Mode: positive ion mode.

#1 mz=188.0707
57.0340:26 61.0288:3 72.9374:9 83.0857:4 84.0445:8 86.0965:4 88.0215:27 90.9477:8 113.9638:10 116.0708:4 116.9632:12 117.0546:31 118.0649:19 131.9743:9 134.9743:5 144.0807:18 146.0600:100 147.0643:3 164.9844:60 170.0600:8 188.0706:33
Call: Composition C11H10NO2+; not identified further. Likely class: Indoles and derivatives. Retention time: 2.4 min.
Assigned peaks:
- 188.0706 C11H10NO2+ precursor
- 170.0600 C11H8NO+ (H2O lost)
- 146.0600 C9H8NO+ (C2H2O lost)
- 144.0807 C10H10N+ (CO2 lost)
- 118.0649 C8H8N+ (C3H2O2 lost)
- 84.0445 C4H6NO+
- 57.0340 C3H5O+

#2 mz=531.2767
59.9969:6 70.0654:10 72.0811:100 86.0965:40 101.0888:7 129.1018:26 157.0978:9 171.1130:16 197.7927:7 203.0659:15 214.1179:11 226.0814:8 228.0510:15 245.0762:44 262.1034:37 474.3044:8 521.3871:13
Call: Likely formula C22H38N6O9 ([M+H]+, ion C22H39N6O9+). Likely class: Polypeptides. Retention time: 2.6 min.
Assigned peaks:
- 262.1034 C9H16N3O6+
- 245.0762 C9H13N2O6+
- 226.0814 C9H12N3O4+
- 214.1179 C9H16N3O3+
- 203.0659 C7H11N2O5+
- 171.1130 C8H15N2O2+
- 157.0978 C7H13N2O2+
- 129.1018 C6H13N2O+
- 86.0965 C5H12N+
- 72.0811 C4H10N+
- 70.0654 C4H8N+

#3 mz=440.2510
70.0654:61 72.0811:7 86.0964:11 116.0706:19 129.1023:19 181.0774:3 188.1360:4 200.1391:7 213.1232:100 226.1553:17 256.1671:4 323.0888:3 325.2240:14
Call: Likely formula C20H33N5O6 ([M+H]+, ion C20H34N5O6+). Likely class: Polypeptides. Retention time: 2.5 min.
Chance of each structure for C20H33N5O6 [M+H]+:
- CCC(C)C(NC(=O)C(N)CC(N)=O)C(=O)N1CCCC1C(=O)N1CCCC1C(=O)O (in silico): 15%
- not listed: 85%
Assigned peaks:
- 325.2240 C16H29N4O3+
- 226.1553 C11H20N3O2+
- 213.1232 C10H17N2O3+
- 200.1391 C9H18N3O2+
- 129.1023 C6H13N2O+
- 116.0706 C5H10NO2+
- 86.0964 C5H12N+
- 72.0811 C4H10N+
- 70.0654 C4H8N+

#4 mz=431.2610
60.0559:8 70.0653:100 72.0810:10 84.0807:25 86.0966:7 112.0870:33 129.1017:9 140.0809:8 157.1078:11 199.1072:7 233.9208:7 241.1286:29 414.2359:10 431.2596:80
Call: Likely formula C18H34N6O6 ([M+H]+, ion C18H35N6O6+). Retention time: 2.2 min.
Assigned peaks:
- 431.2596 C18H35N6O6+ precursor
- 414.2359 C18H32N5O6+ (NH3 lost)
- 241.1286 C10H17N4O3+
- 199.1072 C9H15N2O3+
- 157.1078 C6H13N4O+
- 129.1017 C6H13N2O+
- 112.0870 C5H10N3+
- 86.0966 C5H12N+
- 84.0807 C5H10N+
- 72.0810 C4H10N+
- 70.0653 C4H8N+

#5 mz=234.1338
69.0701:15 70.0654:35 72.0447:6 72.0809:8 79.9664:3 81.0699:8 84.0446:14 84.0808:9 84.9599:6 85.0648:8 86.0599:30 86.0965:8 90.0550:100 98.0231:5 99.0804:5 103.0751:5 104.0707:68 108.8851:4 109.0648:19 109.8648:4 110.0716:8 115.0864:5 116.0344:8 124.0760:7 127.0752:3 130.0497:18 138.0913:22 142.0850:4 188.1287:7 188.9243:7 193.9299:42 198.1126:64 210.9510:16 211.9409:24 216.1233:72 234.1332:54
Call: Likely formula C10H19NO5 ([M+H]+, ion C10H20NO5+). Retention time: 1.9 min.
Chance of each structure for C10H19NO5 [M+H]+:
- CC(O)C(C)(C)C(O)C(=O)NCCC(=O)O: 17%
- not listed: 83%
Assigned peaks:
- 234.1332 C10H20NO5+ precursor
- 216.1233 C10H18NO4+ (H2O lost)
- 198.1126 C10H16NO3+ (2 H2O lost)
- 188.1287 C9H18NO3+ (CH2O2 lost)
- 138.0913 C8H12NO+ (C2H8O4 lost)
- 130.0497 C5H8NO3+
- 124.0760 C7H10NO+
- 116.0344 C4H6NO3+
- 109.0648 C7H9O+
- 104.0707 C4H10NO2+
- 103.0751 C5H11O2+
- 99.0804 C6H11O+
- 98.0231 C4H4NO2+
- 90.0550 C3H8NO2+
- 86.0965 C5H12N+
- 86.0599 C4H8NO+
- 85.0648 C5H9O+
- 84.0808 C5H10N+
- 84.0446 C4H6NO+
- 81.0699 C6H9+
- 72.0809 C4H10N+
- 72.0447 C3H6NO+
- 70.0654 C4H8N+
- 69.0701 C5H9+

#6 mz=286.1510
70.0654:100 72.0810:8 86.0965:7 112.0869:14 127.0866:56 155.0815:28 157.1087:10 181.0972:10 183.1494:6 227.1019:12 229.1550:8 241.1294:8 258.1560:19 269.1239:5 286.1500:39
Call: Likely formula C11H19N5O4 ([M+H]+, ion C11H20N5O4+). Retention time: 2.3 min.
Chance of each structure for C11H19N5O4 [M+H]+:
- NCC(=O)N1CCCC1C(=O)NCC(=O)NCC(N)=O: 9%
- cyclo(L-arginyl-glutamyl), N=C(N)NCCCC1NC(=O)C(CCC(=O)O)NC1=O: 6%
- not listed: 85%
Assigned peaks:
- 286.1500 C11H20N5O4+ precursor
- 269.1239 C11H17N4O4+ (NH3 lost)
- 258.1560 C10H20N5O3+ (CO lost)
- 241.1294 C10H17N4O3+ (CH3NO lost)
- 227.1019 C10H15N2O4+ (CH5N3 lost)
- 183.1494 C10H19N2O+
- 181.0972 C9H13N2O2+
- 157.1087 C6H13N4O+
- 155.0815 C7H11N2O2+
- 127.0866 C6H11N2O+
- 112.0869 C5H10N3+
- 86.0965 C5H12N+
- 72.0810 C4H10N+
- 70.0654 C4H8N+

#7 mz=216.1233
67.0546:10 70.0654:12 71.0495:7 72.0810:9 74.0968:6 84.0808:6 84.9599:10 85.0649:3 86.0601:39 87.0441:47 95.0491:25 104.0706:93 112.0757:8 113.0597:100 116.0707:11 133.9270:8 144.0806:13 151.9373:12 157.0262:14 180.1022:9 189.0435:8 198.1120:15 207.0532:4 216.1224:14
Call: Composition C10H18NO4+; not identified further. Retention time: 2.4 min.
Assigned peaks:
- 216.1224 C10H18NO4+ precursor
- 198.1120 C10H16NO3+ (H2O lost)
- 180.1022 C10H14NO2+ (2 H2O lost)
- 144.0806 C10H10N+ (H8O4 lost)
- 116.0707 C5H10NO2+
- 113.0597 C6H9O2+
- 112.0757 C6H10NO+
- 104.0706 C4H10NO2+
- 95.0491 C6H7O+
- 87.0441 C4H7O2+
- 86.0601 C4H8NO+
- 84.0808 C5H10N+
- 74.0968 C4H12N+
- 72.0810 C4H10N+
- 71.0495 C4H7O+
- 70.0654 C4H8N+
- 67.0546 C5H7+

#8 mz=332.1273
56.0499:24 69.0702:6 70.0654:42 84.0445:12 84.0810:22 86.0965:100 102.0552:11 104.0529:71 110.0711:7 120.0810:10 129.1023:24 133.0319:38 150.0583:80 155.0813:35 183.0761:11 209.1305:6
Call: Likely formula C13H21N3O5S ([M+H]+, ion C13H22N3O5S+). Retention time: 2.0 min.
Chance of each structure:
- CSCCC(NC(=O)C(C)NC(=O)C1CCC(=O)N1)C(=O)O as [M+H]+ (in silico): 19%
- Glu-Ala-Met, CSCCC(NC(=O)C(C)NC(=O)C(N)CCC(=O)O)C(=O)O as [M+H-H2O]+: 7%
- not listed: 74%
Assigned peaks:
- 183.0761 C8H11N2O3+
- 155.0813 C7H11N2O2+
- 150.0583 C5H12NO2S+
- 133.0319 C5H9O2S+
- 129.1023 C6H13N2O+
- 120.0810 C8H10N+
- 110.0711 C5H8N3+
- 104.0529 C4H10NS+
- 102.0552 C4H8NO2+
- 86.0965 C5H12N+
- 84.0810 C5H10N+
- 84.0445 C4H6NO+
- 70.0654 C4H8N+
- 69.0702 C5H9+
- 56.0499 C3H6N+

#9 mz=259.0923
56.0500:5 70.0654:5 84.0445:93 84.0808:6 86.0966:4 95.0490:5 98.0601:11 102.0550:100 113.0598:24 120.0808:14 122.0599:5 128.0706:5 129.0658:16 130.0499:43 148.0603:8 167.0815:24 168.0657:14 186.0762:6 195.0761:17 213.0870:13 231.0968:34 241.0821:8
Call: Composition C10H15N2O6+; not identified further. Likely class: Carboxylic acids and derivatives. Retention time: 1.8 min.
Assigned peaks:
- 241.0821 C10H13N2O5+ (H2O lost)
- 231.0968 C9H15N2O5+ (CO lost)
- 213.0870 C9H13N2O4+ (CH2O2 lost)
- 195.0761 C9H11N2O3+ (CH2O2 + H2O lost)
- 186.0762 C8H12NO4+ (C2H3NO2 lost)
- 168.0657 C8H10NO3+ (C2H5NO3 lost)
- 167.0815 C8H11N2O2+ (C2H4O4 lost)
- 148.0603 C5H10NO4+
- 130.0499 C5H8NO3+
- 129.0658 C5H9N2O2+
- 128.0706 C6H10NO2+
- 122.0599 C7H8NO+
- 120.0808 C8H10N+
- 113.0598 C6H9O2+
- 102.0550 C4H8NO2+
- 98.0601 C5H8NO+
- 95.0490 C6H7O+
- 84.0808 C5H10N+
- 84.0445 C4H6NO+
- 70.0654 C4H8N+
- 56.0500 C3H6N+

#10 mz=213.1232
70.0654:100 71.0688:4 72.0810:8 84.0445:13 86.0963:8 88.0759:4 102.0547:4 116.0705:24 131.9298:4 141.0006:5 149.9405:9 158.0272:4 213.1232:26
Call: Composition C10H17N2O3+; not identified further. Likely class: Carboxylic acids and derivatives. Retention time: 1.8 min.
Assigned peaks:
- 213.1232 C10H17N2O3+ precursor
- 116.0705 C5H10NO2+ (C5H7NO lost)
- 102.0547 C4H8NO2+
- 88.0759 C4H10NO+
- 86.0963 C5H12N+
- 84.0445 C4H6NO+
- 72.0810 C4H10N+
- 70.0654 C4H8N+

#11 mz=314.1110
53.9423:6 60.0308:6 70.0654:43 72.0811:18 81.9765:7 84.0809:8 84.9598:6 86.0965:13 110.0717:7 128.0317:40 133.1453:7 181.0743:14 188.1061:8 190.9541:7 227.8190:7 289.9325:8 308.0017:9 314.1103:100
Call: Likely formula C14H17N3O4 ([M+Na]+, ion C14H17N3NaO4+). Likely class: Carboxylic acids and derivatives. Retention time: 2.5 min.
Chance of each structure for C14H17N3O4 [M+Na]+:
- NC(CO)C(=O)NC(Cc1c[nH]c2ccccc12)C(=O)O: 28%
- Trp-Ser, NC(Cc1c[nH]c2ccccc12)C(=O)NC(CO)C(=O)O: 22%
- not listed: 50%
Assigned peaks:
- 314.1103 C14H17N3NaO4+ precursor
- 188.1061 C12H14NO+
- 181.0743 C10H10N2Na+
- 128.0317 C3H7NNaO3+
- 110.0717 C5H8N3+
- 86.0965 C5H12N+
- 84.0809 C5H10N+
- 72.0811 C4H10N+
- 70.0654 C4H8N+

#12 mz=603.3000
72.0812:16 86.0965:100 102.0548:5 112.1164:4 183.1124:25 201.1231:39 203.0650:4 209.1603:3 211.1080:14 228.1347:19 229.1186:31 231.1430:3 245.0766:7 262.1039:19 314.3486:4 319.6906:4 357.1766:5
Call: Likely formula C25H42N6O11 ([M+H]+, ion C25H43N6O11+). Retention time: 2.7 min.
Assigned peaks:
- 262.1039 C9H16N3O6+
- 245.0766 C9H13N2O6+
- 229.1186 C10H17N2O4+
- 228.1347 C10H18N3O3+
- 211.1080 C10H15N2O3+
- 201.1231 C9H17N2O3+
- 183.1124 C9H15N2O2+
- 102.0548 C4H8NO2+
- 86.0965 C5H12N+
- 72.0812 C4H10N+

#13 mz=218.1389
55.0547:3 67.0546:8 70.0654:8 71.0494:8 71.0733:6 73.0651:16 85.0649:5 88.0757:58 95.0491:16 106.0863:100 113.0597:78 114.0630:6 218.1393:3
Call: Composition C10H20NO4+; not identified further. Retention time: 2.7 min.
Assigned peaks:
- 218.1393 C10H20NO4+ precursor
- 113.0597 C6H9O2+
- 106.0863 C4H12NO2+
- 95.0491 C6H7O+
- 88.0757 C4H10NO+
- 85.0649 C5H9O+
- 73.0651 C4H9O+
- 71.0494 C4H7O+
- 70.0654 C4H8N+
- 67.0546 C5H7+

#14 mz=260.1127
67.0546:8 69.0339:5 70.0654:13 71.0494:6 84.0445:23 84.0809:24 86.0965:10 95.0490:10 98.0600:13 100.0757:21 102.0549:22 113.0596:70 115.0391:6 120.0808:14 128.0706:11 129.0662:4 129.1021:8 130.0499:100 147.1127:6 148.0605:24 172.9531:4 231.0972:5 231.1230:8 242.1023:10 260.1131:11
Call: Composition C11H18NO6+; not identified further. Likely class: Carboxylic acids and derivatives. Retention time: 1.9 min.
Assigned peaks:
- 260.1131 C11H18NO6+ precursor
- 242.1023 C11H16NO5+ (H2O lost)
- 148.0605 C5H10NO4+
- 130.0499 C5H8NO3+
- 128.0706 C6H10NO2+
- 120.0808 C8H10N+
- 115.0391 C5H7O3+
- 113.0596 C6H9O2+
- 102.0549 C4H8NO2+
- 100.0757 C5H10NO+
- 98.0600 C5H8NO+
- 95.0490 C6H7O+
- 86.0965 C5H12N+
- 84.0809 C5H10N+
- 84.0445 C4H6NO+
- 71.0494 C4H7O+
- 70.0654 C4H8N+
- 69.0339 C4H5O+
- 67.0546 C5H7+

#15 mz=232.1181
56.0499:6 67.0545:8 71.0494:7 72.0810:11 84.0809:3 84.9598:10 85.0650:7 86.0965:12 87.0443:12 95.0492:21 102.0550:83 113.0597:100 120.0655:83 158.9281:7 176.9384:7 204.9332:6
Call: Likely formula C10H17NO5 ([M+H]+, ion C10H18NO5+). Retention time: 2.6 min.
Chance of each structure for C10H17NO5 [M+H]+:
- CC(=CC(=O)N(O)CCCC(=O)O)CCO (in silico): 18%
- not listed: 82%
Assigned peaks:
- 120.0655 C4H10NO3+
- 113.0597 C6H9O2+
- 102.0550 C4H8NO2+
- 95.0492 C6H7O+
- 87.0443 C4H7O2+
- 86.0965 C5H12N+
- 85.0650 C5H9O+
- 72.0810 C4H10N+
- 71.0494 C4H7O+
- 67.0545 C5H7+
- 56.0499 C3H6N+

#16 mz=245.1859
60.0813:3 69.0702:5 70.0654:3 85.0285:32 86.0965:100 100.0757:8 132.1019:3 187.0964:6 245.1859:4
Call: Level 3: C12H24N2O3 | [M+H]+ | Leucylleucine or isomer | CC(C)CC(N)C(=O)NC(CC(C)C)C(=O)O Ambiguous: H-Leu-Ile-OH (CCC(C)C(NC(=O)C(N)CC(C)C)C(=O)O) fits too. Belongs to Carboxylic acids and derivatives. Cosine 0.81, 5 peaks. Retention time: 2.7 min.
Assigned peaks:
- 245.1859 C12H25N2O3+ precursor
- 132.1019 C6H14NO2+
- 86.0965 C5H12N+
- 70.0654 C4H8N+

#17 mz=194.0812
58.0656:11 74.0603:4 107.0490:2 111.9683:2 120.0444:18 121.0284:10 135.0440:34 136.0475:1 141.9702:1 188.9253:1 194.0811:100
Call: Composition C10H12NO3+; not identified further. Retention time: 2.5 min.
Chance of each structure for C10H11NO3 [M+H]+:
- Nocazoline A, OCC1COC(c2ccccc2O)=N1: 17%
- 2-hydroxy-N-(oxetan-3-yl)benzamide, O=C(NC1COC1)c1ccccc1O: 6%
- not listed: 77%
Assigned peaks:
- 194.0811 C10H12NO3+ precursor
- 135.0440 C8H7O2+ (C2H5NO lost)
- 121.0284 C7H5O2+ (C3H7NO lost)
- 120.0444 C7H6NO+ (C3H6O2 lost)
- 107.0490 C7H7O+ (C3H5NO2 lost)
- 74.0603 C3H8NO+
- 58.0656 C3H8N+

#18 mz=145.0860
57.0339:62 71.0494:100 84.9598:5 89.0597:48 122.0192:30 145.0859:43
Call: Composition C7H13O3+; not identified further. Retention time: 2.0 min.
Chance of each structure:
- 1-butyrylglycerol, CCCC(=O)OCC(O)CO as [M+H-H2O]+: 30%
- [(2R)-oxiran-2-yl]methyl butanoate, CCCC(=O)OCC1CO1 as [M+H]+: 5%
- not listed: 65%
Assigned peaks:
- 145.0859 C7H13O3+ precursor
- 89.0597 C4H9O2+ (C3H4O lost)
- 71.0494 C4H7O+ (C3H6O2 lost)
- 57.0339 C3H5O+ (C4H8O2 lost)

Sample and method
Source given for the study: food fermentation metagenome
Mass spectrometer: Q Exactive
Preparation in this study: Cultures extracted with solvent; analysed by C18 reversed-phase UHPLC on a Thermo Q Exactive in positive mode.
Method: C18 RP-UHPLC positive, Q Exactive
Title: cheese cultures - Jan 2018
Tags: cheese, bacteria, fungi, untargeted
